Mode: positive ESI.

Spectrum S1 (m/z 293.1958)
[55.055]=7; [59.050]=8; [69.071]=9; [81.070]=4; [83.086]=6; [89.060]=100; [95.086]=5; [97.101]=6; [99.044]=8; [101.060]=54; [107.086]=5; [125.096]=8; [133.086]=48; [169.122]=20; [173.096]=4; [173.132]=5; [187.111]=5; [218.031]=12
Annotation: Likely formula C14H28O6 ([M+H]+, ion C14H29O6+). Estimated probability 0.97. RT 5.3 min.
Annotated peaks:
- m/z 55.055 C4H7+
- m/z 59.050 C3H7O+
- m/z 69.071 C5H9+
- m/z 81.070 C6H9+
- m/z 83.086 C6H11+
- m/z 89.060 C4H9O2+
- m/z 95.086 C7H11+
- m/z 97.101 C7H13+
- m/z 99.044 C5H7O2+
- m/z 101.060 C5H9O2+
- m/z 107.086 C8H11+
- m/z 125.096 C8H13O+
- m/z 133.086 C6H13O3+
- m/z 173.132 C13H17+

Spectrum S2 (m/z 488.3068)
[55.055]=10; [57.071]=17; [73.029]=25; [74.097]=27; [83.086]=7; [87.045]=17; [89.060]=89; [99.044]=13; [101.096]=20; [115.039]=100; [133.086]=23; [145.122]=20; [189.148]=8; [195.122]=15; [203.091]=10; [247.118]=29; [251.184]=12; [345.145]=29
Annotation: Composition C21H46NO11+; not identified further. Estimated probability 0.96. RT 5.5 min.
Annotated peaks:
- m/z 55.055 C4H7+
- m/z 57.071 C4H9+
- m/z 73.029 C3H5O2+
- m/z 83.086 C6H11+
- m/z 87.045 C4H7O2+
- m/z 89.060 C4H9O2+
- m/z 99.044 C5H7O2+
- m/z 101.096 C6H13O+
- m/z 115.039 C5H7O3+
- m/z 133.086 C6H13O3+
- m/z 145.122 C8H17O2+
- m/z 189.148 C10H21O3+
- m/z 195.122 C8H19O5+
- m/z 203.091 C9H15O5+
- m/z 247.118 C11H19O6+

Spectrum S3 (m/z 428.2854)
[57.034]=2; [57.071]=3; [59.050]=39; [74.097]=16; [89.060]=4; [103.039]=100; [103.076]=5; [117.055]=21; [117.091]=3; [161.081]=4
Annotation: Likely formula C19H38O9 ([M+NH4]+, ion C19H42NO9+). Estimated probability 0.94. RT 5.4 min.
Annotated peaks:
- m/z 59.050 C3H7O+
- m/z 103.039 C4H7O3+
- m/z 103.076 C5H11O2+
- m/z 117.055 C5H9O3+
- m/z 161.081 C7H13O4+
Structure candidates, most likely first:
- 30% COCCOCCOCCOCCOCCOCCOCC(=O)OC(C)(C)C as [M+NH4]+
- 4% COCCOCCOCCOCCOCCOCCOCCOCCOCCN as [M+H]+
- 3% CCCCOCCOCCOCCOCCOCCOCCOCC(=O)OC as [M+NH4]+
- 63% something else

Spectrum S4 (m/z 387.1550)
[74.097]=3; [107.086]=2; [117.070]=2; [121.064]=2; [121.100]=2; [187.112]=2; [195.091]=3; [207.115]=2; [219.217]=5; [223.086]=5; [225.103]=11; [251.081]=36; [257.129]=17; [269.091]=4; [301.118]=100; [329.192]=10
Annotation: Unassigned. RT 5.3 min.

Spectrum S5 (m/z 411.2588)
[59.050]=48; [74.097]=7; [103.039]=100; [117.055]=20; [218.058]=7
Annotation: Composition C19H39O9+; not identified further. This ion alone may not settle the call. Estimated probability 0.93. RT 5.4 min.
Annotated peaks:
- m/z 59.050 C3H7O+
- m/z 103.039 C4H7O3+
- m/z 117.055 C5H9O3+

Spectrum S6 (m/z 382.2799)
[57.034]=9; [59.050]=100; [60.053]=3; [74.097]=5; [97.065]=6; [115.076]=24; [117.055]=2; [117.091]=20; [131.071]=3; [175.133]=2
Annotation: Likely formula C18H36O7 ([M+NH4]+, ion C18H40NO7+). Likely class: Organooxygen compounds. Estimated probability 0.95. RT 5.6 min.
Annotated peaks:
- m/z 57.034 C3H5O+
- m/z 59.050 C3H7O+
- m/z 97.065 C6H9O+
- m/z 115.076 C6H11O2+
- m/z 117.091 C6H13O2+

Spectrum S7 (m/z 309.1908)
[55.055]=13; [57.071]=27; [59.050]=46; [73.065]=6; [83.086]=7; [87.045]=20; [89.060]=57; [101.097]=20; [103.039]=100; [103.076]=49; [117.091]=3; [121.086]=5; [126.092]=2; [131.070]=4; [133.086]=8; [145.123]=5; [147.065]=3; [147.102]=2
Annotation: Likely formula C14H28O7 ([M+H]+, ion C14H29O7+). Estimated probability 0.99. RT 5.3 min.
Annotated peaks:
- m/z 55.055 C4H7+
- m/z 57.071 C4H9+
- m/z 59.050 C3H7O+
- m/z 73.065 C4H9O+
- m/z 83.086 C6H11+
- m/z 87.045 C4H7O2+
- m/z 89.060 C4H9O2+
- m/z 101.097 C6H13O+
- m/z 103.039 C4H7O3+
- m/z 103.076 C5H11O2+
- m/z 121.086 C5H13O3+
- m/z 131.070 C6H11O3+
- m/z 133.086 C6H13O3+
- m/z 145.123 C8H17O2+
Structure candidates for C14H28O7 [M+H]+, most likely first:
- 41% 2-[2-[2-[2-(2-butoxyethoxy)ethoxy]ethoxy]ethoxy]acetic acid, CCCCOCCOCCOCCOCCOCC(=O)O
- 59% something else

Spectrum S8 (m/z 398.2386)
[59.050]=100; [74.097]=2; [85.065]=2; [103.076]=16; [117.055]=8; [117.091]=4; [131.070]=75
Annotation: Likely formula C17H32O9 ([M+NH4]+, ion C17H36NO9+). Estimated probability 0.95. RT 5.3 min.
Annotated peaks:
- m/z 59.050 C3H7O+
- m/z 103.076 C5H11O2+
- m/z 117.055 C5H9O3+
- m/z 131.070 C6H11O3+

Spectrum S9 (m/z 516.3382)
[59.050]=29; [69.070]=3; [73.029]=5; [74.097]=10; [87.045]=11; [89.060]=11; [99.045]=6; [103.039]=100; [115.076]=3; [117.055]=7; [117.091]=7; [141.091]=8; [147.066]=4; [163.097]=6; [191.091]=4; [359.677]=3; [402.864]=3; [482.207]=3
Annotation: Likely formula C23H46O11 ([M+NH4]+, ion C23H50NO11+). Likely class: Carboxylic acids and derivatives. Estimated probability 0.96. RT 5.6 min.
Annotated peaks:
- m/z 59.050 C3H7O+
- m/z 73.029 C3H5O2+
- m/z 87.045 C4H7O2+
- m/z 89.060 C4H9O2+
- m/z 99.045 C5H7O2+
- m/z 103.039 C4H7O3+
- m/z 117.055 C5H9O3+
- m/z 117.091 C6H13O2+
- m/z 141.091 C8H13O2+
- m/z 163.097 C7H15O4+
Structure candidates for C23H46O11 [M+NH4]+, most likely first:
- 48% COCCOCCOCCOCCOCCOCCOCCOCCOCC(=O)OC(C)(C)C
- 3% CCC(C)COCCOCCOCCOCCOCCOCCOCCOCCOCC(=O)O
- 3% CCCCCOCCOCCOCCOCCOCCOCCOCCOCCOCC(=O)O
- 46% something else

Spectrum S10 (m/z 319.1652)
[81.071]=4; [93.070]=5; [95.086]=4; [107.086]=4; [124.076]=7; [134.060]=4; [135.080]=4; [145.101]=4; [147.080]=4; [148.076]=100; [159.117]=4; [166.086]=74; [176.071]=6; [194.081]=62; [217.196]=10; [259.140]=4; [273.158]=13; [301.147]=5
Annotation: Likely formula C17H22N2O4 ([M+H]+, ion C17H23N2O4+). Estimated probability 0.90. RT 5.3 min.
Annotated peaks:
- m/z 81.071 C6H9+
- m/z 93.070 C7H9+
- m/z 95.086 C7H11+
- m/z 107.086 C8H11+
- m/z 124.076 C7H10NO+
- m/z 134.060 C8H8NO+
- m/z 135.080 C9H11O+
- m/z 145.101 C11H13+
- m/z 148.076 C9H10NO+
- m/z 166.086 C9H12NO2+
- m/z 176.071 C10H10NO2+
- m/z 194.081 C10H12NO3+

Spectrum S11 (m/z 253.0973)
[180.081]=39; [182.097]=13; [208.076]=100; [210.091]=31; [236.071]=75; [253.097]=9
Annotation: Likely formula C15H12N2O2 ([M+H]+, ion C15H13N2O2+). Estimated probability 1.00. RT 5.5 min.
Annotated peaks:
- m/z 180.081 C13H10N+
- m/z 182.097 C13H12N+
- m/z 208.076 C14H10NO+
- m/z 210.091 C14H12NO+
- m/z 236.071 C15H10NO2+
- m/z 253.097 precursor

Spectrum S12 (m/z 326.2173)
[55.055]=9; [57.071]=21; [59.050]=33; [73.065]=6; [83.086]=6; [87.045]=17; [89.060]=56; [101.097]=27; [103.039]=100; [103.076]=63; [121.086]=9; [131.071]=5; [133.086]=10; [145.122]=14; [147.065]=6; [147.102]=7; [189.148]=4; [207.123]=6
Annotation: Likely formula C14H28O7 ([M+NH4]+, ion C14H32NO7+). Estimated probability 0.97. RT 5.3 min.
Annotated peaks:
- m/z 55.055 C4H7+
- m/z 57.071 C4H9+
- m/z 59.050 C3H7O+
- m/z 73.065 C4H9O+
- m/z 83.086 C6H11+
- m/z 87.045 C4H7O2+
- m/z 89.060 C4H9O2+
- m/z 101.097 C6H13O+
- m/z 103.039 C4H7O3+
- m/z 103.076 C5H11O2+
- m/z 121.086 C5H13O3+
- m/z 131.071 C6H11O3+
- m/z 133.086 C6H13O3+
- m/z 145.122 C8H17O2+
- m/z 147.065 C6H11O4+
- m/z 147.102 C7H15O3+
- m/z 189.148 C10H21O3+
- m/z 207.123 C9H19O5+
Structure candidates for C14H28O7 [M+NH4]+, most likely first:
- 46% 2-[2-[2-[2-(2-butoxyethoxy)ethoxy]ethoxy]ethoxy]acetic acid, CCCCOCCOCCOCCOCCOCC(=O)O
- 54% something else

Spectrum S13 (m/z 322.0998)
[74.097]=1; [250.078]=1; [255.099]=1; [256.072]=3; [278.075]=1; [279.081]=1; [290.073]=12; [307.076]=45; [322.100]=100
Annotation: Likely formula C15H13F2N3O3 ([M+H]+, ion C15H14F2N3O3+). Estimated probability 0.90. RT 5.4 min.
Annotated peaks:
- m/z 256.072 C13H10N3O3+
- m/z 290.073 C14H10F2N3O2+
- m/z 307.076 C14H11F2N3O3+•
- m/z 322.100 precursor

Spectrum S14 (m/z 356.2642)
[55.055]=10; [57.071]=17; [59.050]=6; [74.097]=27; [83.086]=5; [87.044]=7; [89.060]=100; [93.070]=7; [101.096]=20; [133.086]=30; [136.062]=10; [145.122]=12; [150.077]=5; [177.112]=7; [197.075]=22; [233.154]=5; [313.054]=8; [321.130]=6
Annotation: Composition C16H38NO7+; not identified further. Likely class: Organooxygen compounds. Estimated probability 1.00. RT 5.3 min.
Annotated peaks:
- m/z 55.055 C4H7+
- m/z 57.071 C4H9+
- m/z 59.050 C3H7O+
- m/z 83.086 C6H11+
- m/z 87.044 C4H7O2+
- m/z 89.060 C4H9O2+
- m/z 93.070 C7H9+
- m/z 101.096 C6H13O+
- m/z 133.086 C6H13O3+
- m/z 145.122 C8H17O2+
- m/z 150.077 C5H12NO4+
- m/z 177.112 C8H17O4+

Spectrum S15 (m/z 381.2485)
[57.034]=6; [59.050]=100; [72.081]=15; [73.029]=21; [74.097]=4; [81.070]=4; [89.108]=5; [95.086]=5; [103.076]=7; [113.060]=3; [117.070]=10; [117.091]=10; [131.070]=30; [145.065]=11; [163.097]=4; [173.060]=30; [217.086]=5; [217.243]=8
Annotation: Composition C18H37O8+; not identified further. Estimated probability 1.00. RT 5.5 min.
Annotated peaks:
- m/z 57.034 C3H5O+
- m/z 59.050 C3H7O+
- m/z 73.029 C3H5O2+
- m/z 81.070 C6H9+
- m/z 95.086 C7H11+
- m/z 103.076 C5H11O2+
- m/z 117.070 C9H9+
- m/z 117.091 C6H13O2+
- m/z 131.070 C6H11O3+
- m/z 145.065 C10H9O+
- m/z 173.060 C11H9O2+

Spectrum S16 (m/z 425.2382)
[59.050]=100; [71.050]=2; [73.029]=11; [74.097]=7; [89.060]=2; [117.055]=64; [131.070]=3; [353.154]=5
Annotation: Composition C19H37O10+; not identified further. This ion alone may not settle the call. Estimated probability 0.92. RT 5.6 min.
Annotated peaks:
- m/z 59.050 C3H7O+
- m/z 73.029 C3H5O2+
- m/z 117.055 C5H9O3+

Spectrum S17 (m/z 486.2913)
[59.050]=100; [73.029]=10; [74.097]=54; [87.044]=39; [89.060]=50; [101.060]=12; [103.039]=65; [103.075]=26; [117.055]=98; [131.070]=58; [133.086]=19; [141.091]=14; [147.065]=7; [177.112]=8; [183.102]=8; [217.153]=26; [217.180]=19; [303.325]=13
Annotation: Composition C21H44NO11+; not identified further. Likely class: Carboxylic acids and derivatives. Estimated probability 0.99. RT 5.6 min.
Annotated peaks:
- m/z 59.050 C3H7O+
- m/z 73.029 C3H5O2+
- m/z 87.044 C4H7O2+
- m/z 89.060 C4H9O2+
- m/z 101.060 C5H9O2+
- m/z 103.039 C4H7O3+
- m/z 103.075 C5H11O2+
- m/z 117.055 C5H9O3+
- m/z 131.070 C6H11O3+
- m/z 133.086 C6H13O3+
- m/z 141.091 C8H13O2+
- m/z 147.065 C6H11O4+
- m/z 177.112 C8H17O4+
- m/z 183.102 C10H15O3+
- m/z 217.180 C12H25O3+

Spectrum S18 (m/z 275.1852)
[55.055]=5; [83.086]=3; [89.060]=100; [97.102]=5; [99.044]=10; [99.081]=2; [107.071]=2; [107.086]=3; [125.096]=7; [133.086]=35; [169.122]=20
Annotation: Composition C14H27O5+; not identified further. Estimated probability 1.00. RT 5.3 min.
Annotated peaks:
- m/z 55.055 C4H7+
- m/z 89.060 C4H9O2+
- m/z 97.102 C7H13+
- m/z 99.044 C5H7O2+
- m/z 125.096 C8H13O+
- m/z 133.086 C6H13O3+
- m/z 169.122 C10H17O2+
Structure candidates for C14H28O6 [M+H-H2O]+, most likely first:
- 9% O=C(CCCCCCCO)OCCOCCOCCO (in silico)
- 4% CCCCCC(O)CC(=O)OCCOCCOCCO (in silico)
- 87% something else

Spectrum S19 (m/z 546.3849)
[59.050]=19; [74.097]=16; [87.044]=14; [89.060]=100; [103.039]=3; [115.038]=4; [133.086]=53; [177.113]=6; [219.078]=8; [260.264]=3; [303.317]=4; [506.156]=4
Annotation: Likely formula C25H52O11 ([M+NH4]+, ion C25H56NO11+). Likely class: Organooxygen compounds. Estimated probability 0.92. RT 5.6 min.
Annotated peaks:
- m/z 59.050 C3H7O+
- m/z 87.044 C4H7O2+
- m/z 89.060 C4H9O2+
- m/z 115.038 C5H7O3+
- m/z 133.086 C6H13O3+
- m/z 177.113 C8H17O4+
Structure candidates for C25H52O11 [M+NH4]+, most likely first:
- 11% CC(CO)OCC(C)OCC(C)OCC(C)OCC(C)OCCOCCOCCOCCOCCO (in silico)
- 5% CC(O)COC(C)COC(C)COC(C)COC(C)COCCOCCOCCOCCOCCO (in silico)
- 84% something else

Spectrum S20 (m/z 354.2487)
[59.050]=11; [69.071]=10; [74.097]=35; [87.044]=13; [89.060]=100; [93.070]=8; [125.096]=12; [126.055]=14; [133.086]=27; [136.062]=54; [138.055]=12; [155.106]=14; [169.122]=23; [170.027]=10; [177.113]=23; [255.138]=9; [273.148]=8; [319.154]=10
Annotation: Composition C16H36NO7+; not identified further. Estimated probability 0.94. RT 5.6 min.
Annotated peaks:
- m/z 59.050 C3H7O+
- m/z 69.071 C5H9+
- m/z 87.044 C4H7O2+
- m/z 89.060 C4H9O2+
- m/z 93.070 C7H9+
- m/z 125.096 C8H13O+
- m/z 133.086 C6H13O3+
- m/z 155.106 C9H15O2+
- m/z 169.122 C10H17O2+
- m/z 177.113 C8H17O4+

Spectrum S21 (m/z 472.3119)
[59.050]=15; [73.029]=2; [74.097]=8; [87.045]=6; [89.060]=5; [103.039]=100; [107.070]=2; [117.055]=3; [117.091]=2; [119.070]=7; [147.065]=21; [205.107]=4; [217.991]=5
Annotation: Likely formula C21H42O10 ([M+NH4]+, ion C21H46NO10+). Likely class: Carboxylic acids and derivatives. Estimated probability 0.98. RT 5.5 min.
Annotated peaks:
- m/z 59.050 C3H7O+
- m/z 87.045 C4H7O2+
- m/z 89.060 C4H9O2+
- m/z 103.039 C4H7O3+
- m/z 119.070 C5H11O3+
- m/z 147.065 C6H11O4+

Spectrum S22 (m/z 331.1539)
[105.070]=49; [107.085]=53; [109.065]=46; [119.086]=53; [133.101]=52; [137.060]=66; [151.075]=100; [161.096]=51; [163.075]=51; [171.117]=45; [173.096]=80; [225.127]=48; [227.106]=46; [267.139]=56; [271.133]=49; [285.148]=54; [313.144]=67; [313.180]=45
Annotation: Composition C19H23O5+; not identified further. Estimated probability 1.00. RT 5.3 min.
Annotated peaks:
- m/z 105.070 C8H9+
- m/z 107.085 C8H11+
- m/z 109.065 C7H9O+
- m/z 119.086 C9H11+
- m/z 133.101 C10H13+
- m/z 137.060 C8H9O2+
- m/z 151.075 C9H11O2+
- m/z 161.096 C11H13O+
- m/z 163.075 C10H11O2+
- m/z 171.117 C13H15+
- m/z 173.096 C12H13O+
- m/z 225.127 C16H17O+
- m/z 227.106 C15H15O2+
- m/z 267.139 C18H19O2+
- m/z 271.133 C17H19O3+
- m/z 285.148 C18H21O3+
- m/z 313.144 C19H21O4+
Structure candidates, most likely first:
- 16% Ineleganolide, C=C(C)C1CC(=O)C2C3OC4(C)CC5OC(=O)C(C2C1)C5C4C3=O as [M+H]+
- 4% Abybetaomicin H, CC1CC(C)C(=O)C2=C3OC4C(C)CC3(OC2=O)C(CCC1=O)C4O as [M+H-H2O]+
- 4% C=C(C)C1CC(=O)C2C(C1)C1C(=O)OC3C1CC(=O)C2C3C(C)=O as [M+H]+
- 3% Podolide, CC(C)C1OC(=O)C=C2C3(C)CC=CC4(C)C(=O)OC(C43)C3OC213 as [M+H]+
- 73% something else

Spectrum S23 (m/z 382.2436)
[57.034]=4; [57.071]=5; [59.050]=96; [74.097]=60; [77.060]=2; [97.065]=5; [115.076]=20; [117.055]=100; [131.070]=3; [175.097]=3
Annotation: Composition C17H36NO8+; not identified further. Estimated probability 0.95. RT 5.3 min.
Annotated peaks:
- m/z 57.071 C4H9+
- m/z 59.050 C3H7O+
- m/z 97.065 C6H9O+
- m/z 115.076 C6H11O2+
- m/z 117.055 C5H9O3+

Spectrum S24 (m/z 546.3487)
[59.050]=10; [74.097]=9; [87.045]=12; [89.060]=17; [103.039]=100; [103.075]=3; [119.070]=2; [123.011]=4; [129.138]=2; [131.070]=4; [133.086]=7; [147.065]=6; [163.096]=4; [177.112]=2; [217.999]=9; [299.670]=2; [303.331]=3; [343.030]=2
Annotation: Likely formula C24H48O12 ([M+NH4]+, ion C24H52NO12+). Likely class: Carboxylic acids and derivatives. Estimated probability 0.96. RT 5.2 min.
Annotated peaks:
- m/z 59.050 C3H7O+
- m/z 87.045 C4H7O2+
- m/z 89.060 C4H9O2+
- m/z 103.039 C4H7O3+
- m/z 133.086 C6H13O3+
- m/z 147.065 C6H11O4+
Structure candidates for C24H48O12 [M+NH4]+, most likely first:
- 49% CC(C)(C)OC(=O)COCCOCCOCCOCCOCCOCCOCCOCCOCCO
- 51% something else

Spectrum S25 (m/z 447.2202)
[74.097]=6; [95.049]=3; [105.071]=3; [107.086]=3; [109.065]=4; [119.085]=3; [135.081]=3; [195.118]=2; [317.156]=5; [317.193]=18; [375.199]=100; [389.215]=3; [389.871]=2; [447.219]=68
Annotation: Likely formula C19H36O10 ([M+Na]+, ion C19H36NaO10+). Estimated probability 0.94. RT 5.4 min.
Annotated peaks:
- m/z 317.193 C14H30NaO6+
- m/z 375.199 C16H32NaO8+
- m/z 447.219 precursor
Structure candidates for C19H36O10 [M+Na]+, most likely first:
- 28% C=COCCOCCOCCOCCOCCOCCOCCOCCC(=O)O
- 72% something else

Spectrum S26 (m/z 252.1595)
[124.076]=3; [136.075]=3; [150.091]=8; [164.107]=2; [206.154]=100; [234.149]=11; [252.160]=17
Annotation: Likely formula C14H21NO3 ([M+H]+, ion C14H22NO3+). Estimated probability 0.98. RT 5.5 min.
Annotated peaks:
- m/z 150.091 C9H12NO+
- m/z 206.154 C13H20NO+
- m/z 234.149 C14H20NO2+
- m/z 252.160 precursor
Structure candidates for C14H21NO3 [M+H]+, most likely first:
- 15% 2-(4-methoxyanilino)heptanoic acid, CCCCCC(Nc1ccc(OC)cc1)C(=O)O
- 3% 2-(4-methoxyanilino)-3-methylhexanoic acid, CCCC(C)C(Nc1ccc(OC)cc1)C(=O)O
- 82% something else

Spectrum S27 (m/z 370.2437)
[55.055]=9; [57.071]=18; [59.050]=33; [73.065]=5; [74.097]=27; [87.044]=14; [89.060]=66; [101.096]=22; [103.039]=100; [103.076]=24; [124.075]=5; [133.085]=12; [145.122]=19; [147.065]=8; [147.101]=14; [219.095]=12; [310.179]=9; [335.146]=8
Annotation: Composition C16H36NO8+; not identified further. Estimated probability 1.00. RT 5.5 min.
Annotated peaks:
- m/z 55.055 C4H7+
- m/z 57.071 C4H9+
- m/z 59.050 C3H7O+
- m/z 73.065 C4H9O+
- m/z 87.044 C4H7O2+
- m/z 89.060 C4H9O2+
- m/z 101.096 C6H13O+
- m/z 103.039 C4H7O3+
- m/z 103.076 C5H11O2+
- m/z 133.085 C6H13O3+
- m/z 145.122 C8H17O2+
- m/z 147.065 C6H11O4+
- m/z 147.101 C7H15O3+

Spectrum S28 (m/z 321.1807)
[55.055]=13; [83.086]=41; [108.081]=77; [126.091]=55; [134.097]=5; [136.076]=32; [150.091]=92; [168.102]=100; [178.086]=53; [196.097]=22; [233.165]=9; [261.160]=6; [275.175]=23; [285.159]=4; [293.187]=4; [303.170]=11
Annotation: Likely formula C17H24N2O4 ([M+H]+, ion C17H25N2O4+). Estimated probability 0.92. RT 5.4 min.
Annotated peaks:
- m/z 55.055 C4H7+
- m/z 83.086 C6H11+
- m/z 108.081 C7H10N+
- m/z 126.091 C7H12NO+
- m/z 134.097 C9H12N+
- m/z 136.076 C8H10NO+
- m/z 150.091 C9H12NO+
- m/z 168.102 C9H14NO2+
- m/z 178.086 C10H12NO2+
- m/z 196.097 C10H14NO3+
- m/z 233.165 C14H21N2O+
- m/z 261.160 C15H21N2O2+
- m/z 275.175 C16H23N2O2+
- m/z 303.170 C17H23N2O3+

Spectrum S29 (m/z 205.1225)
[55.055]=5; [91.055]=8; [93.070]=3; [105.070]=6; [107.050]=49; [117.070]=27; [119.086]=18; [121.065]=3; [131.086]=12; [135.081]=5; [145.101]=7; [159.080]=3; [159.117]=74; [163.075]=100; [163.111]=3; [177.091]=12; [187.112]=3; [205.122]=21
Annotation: Composition C13H17O2+; not identified further. Likely class: Phenylpropanoic acids. Estimated probability 1.00. RT 5.5 min.
Annotated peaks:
- m/z 55.055 C4H7+
- m/z 91.055 C7H7+
- m/z 105.070 C8H9+
- m/z 107.050 C7H7O+
- m/z 117.070 C9H9+
- m/z 119.086 C9H11+
- m/z 131.086 C10H11+
- m/z 135.081 C9H11O+
- m/z 145.101 C11H13+
- m/z 159.117 C12H15+
- m/z 163.075 C10H11O2+
- m/z 177.091 C11H13O2+
- m/z 205.122 precursor

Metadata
Source given for the study: environmental samples
Instrument: Q Exactive HF
Study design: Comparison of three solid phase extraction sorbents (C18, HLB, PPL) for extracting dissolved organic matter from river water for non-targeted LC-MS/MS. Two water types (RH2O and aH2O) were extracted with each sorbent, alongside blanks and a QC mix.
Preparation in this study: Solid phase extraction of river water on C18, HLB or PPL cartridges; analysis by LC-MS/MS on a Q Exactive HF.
This injection: material: river water dissolved organic matter; extract: PPL solid phase extraction
Project: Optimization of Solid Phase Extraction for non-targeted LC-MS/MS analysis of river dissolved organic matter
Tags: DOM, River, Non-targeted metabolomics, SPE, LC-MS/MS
